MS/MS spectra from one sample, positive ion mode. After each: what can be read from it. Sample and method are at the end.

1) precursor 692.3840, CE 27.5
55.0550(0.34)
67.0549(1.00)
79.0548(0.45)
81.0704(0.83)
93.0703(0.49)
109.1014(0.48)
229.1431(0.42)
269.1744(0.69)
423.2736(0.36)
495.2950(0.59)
C33H58NO14+; most likely C33H54O14 as [M+NH4]+. No structure assigned.
Annotated peaks: 495.2950 = C27H43O8+; 423.2736 = C24H39O6+; 269.1744 = C15H25O4+; 229.1431 = C12H21O4+; 109.1014 = C8H13+; 93.0703 = C7H9+; 81.0704 = C6H9+; 79.0548 = C6H7+; 67.0549 = C5H7+; 55.0550 = C4H7+

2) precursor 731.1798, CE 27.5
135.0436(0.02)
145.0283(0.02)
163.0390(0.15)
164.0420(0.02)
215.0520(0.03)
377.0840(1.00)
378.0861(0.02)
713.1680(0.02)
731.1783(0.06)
Ion formula C32H36NaO18+; adduct and structure open. Class: Organooxygen compounds.
Annotated peaks: 731.1783 = C32H36NaO18+ precursor; 377.0840 = C16H18NaO9+; 163.0390 = C9H7O3+

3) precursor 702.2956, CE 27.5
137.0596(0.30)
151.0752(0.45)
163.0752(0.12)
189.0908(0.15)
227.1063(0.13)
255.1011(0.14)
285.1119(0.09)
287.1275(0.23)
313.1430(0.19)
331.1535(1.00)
C32H48NO16+; most likely C32H44O16 as [M+NH4]+. No structure assigned. Class: 2-arylbenzofuran flavonoids.
Annotated peaks: 331.1535 = C19H23O5+; 313.1430 = C19H21O4+; 287.1275 = C17H19O4+; 285.1119 = C17H17O4+; 255.1011 = C16H15O3+; 227.1063 = C15H15O2+; 189.0908 = C12H13O2+; 163.0752 = C10H11O2+; 151.0752 = C9H11O2+; 137.0596 = C8H9O2+

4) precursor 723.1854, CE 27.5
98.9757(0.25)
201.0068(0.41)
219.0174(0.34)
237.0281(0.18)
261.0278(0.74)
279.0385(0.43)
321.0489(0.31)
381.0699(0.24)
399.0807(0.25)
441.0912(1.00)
No annotation.

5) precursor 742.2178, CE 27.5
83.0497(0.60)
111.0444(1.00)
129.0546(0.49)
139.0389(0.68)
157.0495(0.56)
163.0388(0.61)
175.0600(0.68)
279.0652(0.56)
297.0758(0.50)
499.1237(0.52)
Best ion formula, uncertain: C32H40NO19+.
Annotated peaks: 499.1237 = C25H23O11+; 297.0758 = C17H13O5+; 279.0652 = C17H11O4+; 175.0600 = C7H11O5+; 163.0388 = C9H7O3+; 157.0495 = C7H9O4+; 139.0389 = C7H7O3+; 129.0546 = C6H9O3+; 111.0444 = C6H7O2+; 83.0497 = C5H7O+

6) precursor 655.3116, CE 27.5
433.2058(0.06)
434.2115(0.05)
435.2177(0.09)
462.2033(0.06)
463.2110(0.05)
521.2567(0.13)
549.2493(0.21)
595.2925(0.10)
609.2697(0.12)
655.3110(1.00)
C37H43N4O7+; most likely C37H42N4O7 as [M+H]+. No structure assigned. Class: Tetrapyrroles and derivatives.
Annotated peaks: 655.3110 = C37H43N4O7+ precursor; 609.2697 = C35H37N4O6+; 595.2925 = C35H39N4O5+; 549.2493 = C33H33N4O4+; 463.2110 = C28H31O6+; 462.2033 = C26H28N3O5+; 434.2115 = C30H28NO2+

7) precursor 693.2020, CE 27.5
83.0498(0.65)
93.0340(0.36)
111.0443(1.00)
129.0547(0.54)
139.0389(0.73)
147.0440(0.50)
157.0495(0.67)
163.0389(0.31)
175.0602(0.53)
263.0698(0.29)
C32H37O17+; most likely C32H36O17 as [M+H]+. No structure assigned.
Annotated peaks: 263.0698 = C17H11O3+; 175.0602 = C7H11O5+; 163.0389 = C9H7O3+; 157.0495 = C7H9O4+; 147.0440 = C9H7O2+; 139.0389 = C7H7O3+; 129.0547 = C6H9O3+; 111.0443 = C6H7O2+; 93.0340 = C6H5O+; 83.0498 = C5H7O+

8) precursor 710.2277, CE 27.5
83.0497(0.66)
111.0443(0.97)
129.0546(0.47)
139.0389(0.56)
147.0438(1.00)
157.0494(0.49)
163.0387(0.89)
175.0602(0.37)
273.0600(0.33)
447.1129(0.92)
C32H40NO17+; most likely C32H36O17 as [M+NH4]+. No structure assigned.
Annotated peaks: 447.1129 = C18H23O13+; 273.0600 = C11H13O8+; 175.0602 = C7H11O5+; 163.0387 = C9H7O3+; 157.0494 = C7H9O4+; 147.0438 = C9H7O2+; 139.0389 = C7H7O3+; 129.0546 = C6H9O3+; 111.0443 = C6H7O2+; 83.0497 = C5H7O+

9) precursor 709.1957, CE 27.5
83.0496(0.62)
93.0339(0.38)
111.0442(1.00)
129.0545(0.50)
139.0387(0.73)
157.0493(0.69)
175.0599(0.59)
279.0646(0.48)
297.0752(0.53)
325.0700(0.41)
C32H37O18+; most likely C32H36O18 as [M+H]+. No structure assigned.
Chance of each structure for C32H36O18 [M+H]+: 29% O=C(OC1CC(O)(C(=O)O)CC(O)C1O)C1C(C(=O)OC2CC(O)(C(=O)O)CC(O)C2O)C(c2ccc(O)c(O)c2)C1c1ccc(O)c(O)c1; 71% none of these
Annotated peaks: 325.0700 = C18H13O6+; 297.0752 = C17H13O5+; 279.0646 = C17H11O4+; 175.0599 = C7H11O5+; 157.0493 = C7H9O4+; 139.0387 = C7H7O3+; 129.0545 = C6H9O3+; 111.0442 = C6H7O2+; 93.0339 = C6H5O+; 83.0496 = C5H7O+

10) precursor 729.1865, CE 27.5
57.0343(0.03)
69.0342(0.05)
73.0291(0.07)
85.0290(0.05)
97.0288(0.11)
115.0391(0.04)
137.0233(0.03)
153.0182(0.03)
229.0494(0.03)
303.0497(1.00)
Ion formula C31H37O20+; adduct and structure open. Class: Flavonoids.
Annotated peaks: 303.0497 = C15H11O7+; 115.0391 = C5H7O3+; 97.0288 = C5H5O2+; 85.0290 = C4H5O2+; 73.0291 = C3H5O2+; 69.0342 = C4H5O+

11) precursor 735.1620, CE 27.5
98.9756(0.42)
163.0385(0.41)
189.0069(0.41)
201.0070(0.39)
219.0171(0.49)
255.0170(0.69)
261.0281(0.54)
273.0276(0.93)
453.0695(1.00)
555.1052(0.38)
Not annotated.

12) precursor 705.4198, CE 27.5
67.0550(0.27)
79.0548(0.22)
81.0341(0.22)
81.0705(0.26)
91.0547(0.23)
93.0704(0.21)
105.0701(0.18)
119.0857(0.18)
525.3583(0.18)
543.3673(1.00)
Ion formula C39H61O11+; adduct and structure open.
Annotated peaks: 543.3673 = C33H51O6+; 525.3583 = C33H49O5+; 119.0857 = C9H11+; 105.0701 = C8H9+; 93.0704 = C7H9+; 91.0547 = C7H7+; 81.0705 = C6H9+; 81.0341 = C5H5O+; 79.0548 = C6H7+; 67.0550 = C5H7+

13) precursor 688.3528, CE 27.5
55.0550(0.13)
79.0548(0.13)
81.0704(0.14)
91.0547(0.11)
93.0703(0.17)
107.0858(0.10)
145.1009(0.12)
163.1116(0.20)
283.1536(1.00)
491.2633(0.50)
C33H54NO14+; most likely C33H50O14 as [M+NH4]+. No structure assigned.
Annotated peaks: 491.2633 = C27H39O8+; 283.1536 = C15H23O5+; 163.1116 = C11H15O+; 145.1009 = C11H13+; 107.0858 = C8H11+; 93.0703 = C7H9+; 91.0547 = C7H7+; 81.0704 = C6H9+; 79.0548 = C6H7+; 55.0550 = C4H7+

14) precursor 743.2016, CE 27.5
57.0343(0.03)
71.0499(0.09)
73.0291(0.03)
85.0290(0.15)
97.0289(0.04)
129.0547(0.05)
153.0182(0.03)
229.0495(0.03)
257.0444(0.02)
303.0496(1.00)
Ion formula C32H39O20+; adduct and structure open. Class: Flavonoids.
Annotated peaks: 303.0496 = C15H11O7+; 129.0547 = C6H9O3+; 97.0289 = C5H5O2+; 85.0290 = C4H5O2+; 71.0499 = C4H7O+

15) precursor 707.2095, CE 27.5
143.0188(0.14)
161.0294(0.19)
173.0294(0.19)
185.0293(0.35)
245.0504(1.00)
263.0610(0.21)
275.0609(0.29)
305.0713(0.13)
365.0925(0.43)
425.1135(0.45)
Unassigned.

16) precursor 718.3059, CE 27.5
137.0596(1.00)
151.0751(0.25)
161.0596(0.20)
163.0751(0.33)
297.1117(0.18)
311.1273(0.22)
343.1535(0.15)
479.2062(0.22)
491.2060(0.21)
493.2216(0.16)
C36H48NO14+; most likely C36H44O14 as [M+NH4]+. No structure assigned.
Annotated peaks: 493.2216 = C29H33O7+; 491.2060 = C29H31O7+; 479.2062 = C28H31O7+; 343.1535 = C20H23O5+; 311.1273 = C19H19O4+; 297.1117 = C18H17O4+; 163.0751 = C10H11O2+; 161.0596 = C10H9O2+; 151.0751 = C9H11O2+; 137.0596 = C8H9O2+

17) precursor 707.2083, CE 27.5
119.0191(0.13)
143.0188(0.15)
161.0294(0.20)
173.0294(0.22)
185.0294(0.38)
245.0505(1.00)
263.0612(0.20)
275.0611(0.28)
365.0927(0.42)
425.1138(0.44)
Unassigned.

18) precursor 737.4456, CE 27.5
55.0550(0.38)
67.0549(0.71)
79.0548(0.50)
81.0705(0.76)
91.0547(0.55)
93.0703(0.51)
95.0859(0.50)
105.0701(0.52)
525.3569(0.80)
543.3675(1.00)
Ion formula C40H65O12+; adduct and structure open.
Annotated peaks: 543.3675 = C33H51O6+; 525.3569 = C33H49O5+; 105.0701 = C8H9+; 95.0859 = C7H11+; 93.0703 = C7H9+; 91.0547 = C7H7+; 81.0705 = C6H9+; 79.0548 = C6H7+; 67.0549 = C5H7+; 55.0550 = C4H7+

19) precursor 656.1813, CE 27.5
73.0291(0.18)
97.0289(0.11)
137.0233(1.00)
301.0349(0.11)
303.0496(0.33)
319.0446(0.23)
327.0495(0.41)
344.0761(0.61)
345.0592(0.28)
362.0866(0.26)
C28H34NO17+; most likely C28H33NO17 as [M+H]+. No structure assigned. Class: Flavonoids.
Annotated peaks: 362.0866 = C17H16NO8+; 344.0761 = C17H14NO7+; 327.0495 = C17H11O7+; 319.0446 = C15H11O8+; 303.0496 = C15H11O7+; 301.0349 = C15H9O7+; 137.0233 = C7H5O3+; 97.0289 = C5H5O2+; 73.0291 = C3H5O2+

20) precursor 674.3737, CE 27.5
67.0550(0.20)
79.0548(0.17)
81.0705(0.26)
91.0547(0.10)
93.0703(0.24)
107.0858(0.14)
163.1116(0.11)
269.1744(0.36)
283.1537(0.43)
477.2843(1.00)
C33H56NO13+; most likely C33H52O13 as [M+NH4]+. No structure assigned.
Annotated peaks: 477.2843 = C27H41O7+; 283.1537 = C15H23O5+; 269.1744 = C15H25O4+; 163.1116 = C11H15O+; 107.0858 = C8H11+; 93.0703 = C7H9+; 91.0547 = C7H7+; 81.0705 = C6H9+; 79.0548 = C6H7+; 67.0550 = C5H7+

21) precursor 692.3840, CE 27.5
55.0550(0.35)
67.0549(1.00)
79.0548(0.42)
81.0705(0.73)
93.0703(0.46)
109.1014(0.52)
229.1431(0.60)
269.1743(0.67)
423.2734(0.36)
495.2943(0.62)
C33H58NO14+; most likely C33H54O14 as [M+NH4]+. No structure assigned.
Annotated peaks: 495.2943 = C27H43O8+; 423.2734 = C24H39O6+; 269.1743 = C15H25O4+; 229.1431 = C12H21O4+; 109.1014 = C8H13+; 93.0703 = C7H9+; 81.0705 = C6H9+; 79.0548 = C6H7+; 67.0549 = C5H7+; 55.0550 = C4H7+

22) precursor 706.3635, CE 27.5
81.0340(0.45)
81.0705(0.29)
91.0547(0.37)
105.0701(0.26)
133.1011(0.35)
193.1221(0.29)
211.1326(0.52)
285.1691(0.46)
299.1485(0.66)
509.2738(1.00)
C33H56NO15+; most likely C33H52O15 as [M+NH4]+. No structure assigned.
Annotated peaks: 509.2738 = C27H41O9+; 299.1485 = C15H23O6+; 285.1691 = C15H25O5+; 211.1326 = C12H19O3+; 193.1221 = C12H17O2+; 133.1011 = C10H13+; 105.0701 = C8H9+; 91.0547 = C7H7+; 81.0705 = C6H9+; 81.0340 = C5H5O+

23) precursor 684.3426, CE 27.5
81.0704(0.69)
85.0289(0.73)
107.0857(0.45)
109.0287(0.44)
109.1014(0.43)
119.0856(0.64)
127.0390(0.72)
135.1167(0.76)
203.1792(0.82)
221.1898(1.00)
C30H54NO16+; most likely C30H50O16 as [M+NH4]+. No structure assigned.
Annotated peaks: 221.1898 = C15H25O+; 203.1792 = C15H23+; 135.1167 = C10H15+; 127.0390 = C6H7O3+; 119.0856 = C9H11+; 109.1014 = C8H13+; 109.0287 = C6H5O2+; 107.0857 = C8H11+; 85.0289 = C4H5O2+; 81.0704 = C6H9+

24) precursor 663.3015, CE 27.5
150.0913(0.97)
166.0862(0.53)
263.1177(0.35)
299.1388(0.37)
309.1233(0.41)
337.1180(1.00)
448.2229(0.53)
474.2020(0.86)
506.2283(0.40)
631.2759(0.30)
C35H43N4O9+; most likely C35H42N4O9 as [M+H]+. No structure assigned. Class: Tetrapyrroles and derivatives.
Chance of each structure for C35H42N4O9 [M+H]+: 6% CCc1c(Cc2[nH]c3c(c2C)C(=O)C(C(=O)OC)C3c2[nH]c(CC3NC(=O)C(C(O)CO)=C3C)c(C)c2CCC(=O)O)[nH]c(C=O)c1C (in silico); 5% COC(=O)C1C(=O)c2c([nH]c(Cc3[nH]c(C=O)c(C)c3CCO)c2C)C1c1[nH]c(CC2NC(=O)C(CCO)=C2C)c(C)c1CCC(=O)O (in silico); 3% CC(=O)CCc1c(C2c3[nH]c(Cc4[nH]c(C=O)c(C)c4CCO)c(C)c3C(=O)C2C(=O)O)[nH]c(CC2NC(=O)C(C(O)CO)=C2C)c1C; 86% none of these
Annotated peaks: 631.2759 = C34H39N4O8+; 506.2283 = C28H32N3O6+; 474.2020 = C27H28N3O5+; 448.2229 = C26H30N3O4+; 337.1180 = C19H17N2O4+; 309.1233 = C18H17N2O3+; 299.1388 = C17H19N2O3+; 263.1177 = C17H15N2O+; 166.0862 = C9H12NO2+; 150.0913 = C9H12NO+

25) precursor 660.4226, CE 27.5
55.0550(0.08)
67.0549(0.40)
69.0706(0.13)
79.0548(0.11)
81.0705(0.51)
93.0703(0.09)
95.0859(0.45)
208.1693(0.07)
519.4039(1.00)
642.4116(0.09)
Ion formula C34H63NO9P+; adduct and structure open. Class: Glycerophospholipids.
Annotated peaks: 642.4116 = C34H61NO8P+; 519.4039 = C32H55O5+; 208.1693 = C13H22NO+; 95.0859 = C7H11+; 93.0703 = C7H9+; 81.0705 = C6H9+; 79.0548 = C6H7+; 69.0706 = C5H9+; 67.0549 = C5H7+; 55.0550 = C4H7+

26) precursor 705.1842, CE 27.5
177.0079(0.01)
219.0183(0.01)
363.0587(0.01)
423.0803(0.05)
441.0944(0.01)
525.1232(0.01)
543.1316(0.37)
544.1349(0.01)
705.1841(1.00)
Ion C28H32F3N4O14+; neutral C28H31F3N4O14, RDBE 14; structure open.

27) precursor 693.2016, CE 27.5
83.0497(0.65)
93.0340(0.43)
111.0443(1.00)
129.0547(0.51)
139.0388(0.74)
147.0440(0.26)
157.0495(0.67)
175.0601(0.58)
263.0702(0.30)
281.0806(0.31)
C32H37O17+; most likely C32H36O17 as [M+H]+. No structure assigned.
Annotated peaks: 281.0806 = C17H13O4+; 263.0702 = C17H11O3+; 175.0601 = C7H11O5+; 157.0495 = C7H9O4+; 147.0440 = C9H7O2+; 139.0388 = C7H7O3+; 129.0547 = C6H9O3+; 111.0443 = C6H7O2+; 93.0340 = C6H5O+; 83.0497 = C5H7O+

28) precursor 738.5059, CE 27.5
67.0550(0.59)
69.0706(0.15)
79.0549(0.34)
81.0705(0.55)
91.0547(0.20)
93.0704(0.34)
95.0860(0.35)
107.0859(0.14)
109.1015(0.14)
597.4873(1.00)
PE 36:5, C41H72NO8P, [M+H]+; phosphatidylethanolamine by its class-specific fragments. Sum composition; the individual chains are not resolved.
Annotated peaks: 597.4873 = C39H65O4+; 109.1015 = C8H13+; 107.0859 = C8H11+; 95.0860 = C7H11+; 93.0704 = C7H9+; 91.0547 = C7H7+; 81.0705 = C6H9+; 79.0549 = C6H7+; 69.0706 = C5H9+; 67.0550 = C5H7+

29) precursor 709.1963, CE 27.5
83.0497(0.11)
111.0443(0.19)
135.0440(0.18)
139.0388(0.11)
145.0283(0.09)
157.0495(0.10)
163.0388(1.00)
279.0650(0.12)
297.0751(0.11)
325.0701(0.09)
C32H37O18+; most likely C32H36O18 as [M+H]+. No structure assigned.
Annotated peaks: 325.0701 = C18H13O6+; 297.0751 = C17H13O5+; 279.0650 = C17H11O4+; 163.0388 = C9H7O3+; 157.0495 = C7H9O4+; 145.0283 = C9H5O2+; 139.0388 = C7H7O3+; 135.0440 = C8H7O2+; 111.0443 = C6H7O2+; 83.0497 = C5H7O+

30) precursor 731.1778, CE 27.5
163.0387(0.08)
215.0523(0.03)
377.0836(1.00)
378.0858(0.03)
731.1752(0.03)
Ion formula C32H36NaO18+; adduct and structure open. Class: Organooxygen compounds.
Annotated peaks: 731.1752 = C32H36NaO18+ precursor; 377.0836 = C16H18NaO9+; 163.0387 = C9H7O3+

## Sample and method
Study organism: Kadsura longipedunculata
MS platform: Q Exactive
Title: Reference metabolome of Kadsura longipedunculata, several tissues, redundant spectra removed
